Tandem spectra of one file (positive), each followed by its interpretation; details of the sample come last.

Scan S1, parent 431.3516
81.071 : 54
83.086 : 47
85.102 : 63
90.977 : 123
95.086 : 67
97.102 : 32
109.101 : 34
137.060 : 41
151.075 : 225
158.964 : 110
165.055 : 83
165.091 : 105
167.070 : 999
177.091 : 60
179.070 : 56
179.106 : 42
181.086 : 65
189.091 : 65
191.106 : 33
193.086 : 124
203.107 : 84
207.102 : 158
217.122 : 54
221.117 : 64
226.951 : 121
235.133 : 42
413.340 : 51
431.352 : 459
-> Composition C28H47O3+; not identified further. Eluted at 539 s.
Annotated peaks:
81.071 = C6H9+
83.086 = C6H11+
85.102 = C6H13+
95.086 = C7H11+
137.060 = C8H9O2+
151.075 = C9H11O2+
165.055 = C9H9O3+
165.091 = C10H13O2+
167.070 = C9H11O3+
177.091 = C11H13O2+
179.070 = C10H11O3+
179.106 = C11H15O2+
181.086 = C10H13O3+
189.091 = C12H13O2+
193.086 = C11H13O3+
203.107 = C13H15O2+
207.102 = C12H15O3+
217.122 = C14H17O2+
221.117 = C13H17O3+
235.133 = C14H19O3+
431.352 = precursor

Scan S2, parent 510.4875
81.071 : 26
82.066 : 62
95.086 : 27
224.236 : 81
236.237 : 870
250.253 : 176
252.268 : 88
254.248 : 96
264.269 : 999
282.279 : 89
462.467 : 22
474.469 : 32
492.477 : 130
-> Cer 32:1;O2, C32H63NO3, [M+H]+; ceramide by its class-specific fragments. Eluted at 541 s.
Annotated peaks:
82.066 = C5H8N+
236.237 = C16H30N+
250.253 = C17H32N+
254.248 = C16H32NO+
264.269 = C18H34N+
282.279 = C18H36NO+
492.477 = C32H62NO2+ (H2O lost)

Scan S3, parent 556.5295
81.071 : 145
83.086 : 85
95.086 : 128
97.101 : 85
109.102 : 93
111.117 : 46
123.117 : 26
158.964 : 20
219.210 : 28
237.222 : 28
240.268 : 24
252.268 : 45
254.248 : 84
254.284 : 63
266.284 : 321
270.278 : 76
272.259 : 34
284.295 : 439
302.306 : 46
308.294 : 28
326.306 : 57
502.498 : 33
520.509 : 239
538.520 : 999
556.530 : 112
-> Lipid Cer 34:0;O3 (C34H69NO4, [M+H]+); chains and positions are not fixed. Eluted at 545 s.
Annotated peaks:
81.071 = C6H9+
83.086 = C6H11+
95.086 = C7H11+
97.101 = C7H13+
109.102 = C8H13+
111.117 = C8H15+
252.268 = C17H34N+
254.248 = C16H32NO+
254.284 = C17H36N+
266.284 = C18H36N+
284.295 = C18H38NO+
302.306 = C18H40NO2+
326.306 = C20H40NO2+
520.509 = C34H66NO2+ (2 H2O lost)
538.520 = C34H68NO3+ (H2O lost)
556.530 = precursor

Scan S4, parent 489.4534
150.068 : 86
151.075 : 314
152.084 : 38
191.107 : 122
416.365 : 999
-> No confident match or formula. Eluted at 550 s.

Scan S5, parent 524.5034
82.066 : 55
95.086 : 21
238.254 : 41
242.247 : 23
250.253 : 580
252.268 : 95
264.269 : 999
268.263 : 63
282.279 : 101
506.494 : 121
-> ceramide; Cer 33:1;O2; C33H65NO3; [M+H]+. Eluted at 555 s.
Annotated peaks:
82.066 = C5H8N+
238.254 = C16H32N+
250.253 = C17H32N+
252.268 = C17H34N+
264.269 = C18H34N+
268.263 = C17H34NO+
282.279 = C18H36NO+
506.494 = C33H64NO2+ (H2O lost)

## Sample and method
Source: Mus musculus
Acquired on: Q Exactive
Preparation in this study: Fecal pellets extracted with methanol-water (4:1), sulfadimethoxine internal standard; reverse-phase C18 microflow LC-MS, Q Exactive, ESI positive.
This injection: method: C18 reverse phase, ESI positive, Q Exactive, microflow; material: feces; diet phase: returned to normal diet; extract: methanol-water (4:1); treatment: iron-deficient diet; time: day 96; health: healthy
Data set: 09182020 Mouse diet study microflow
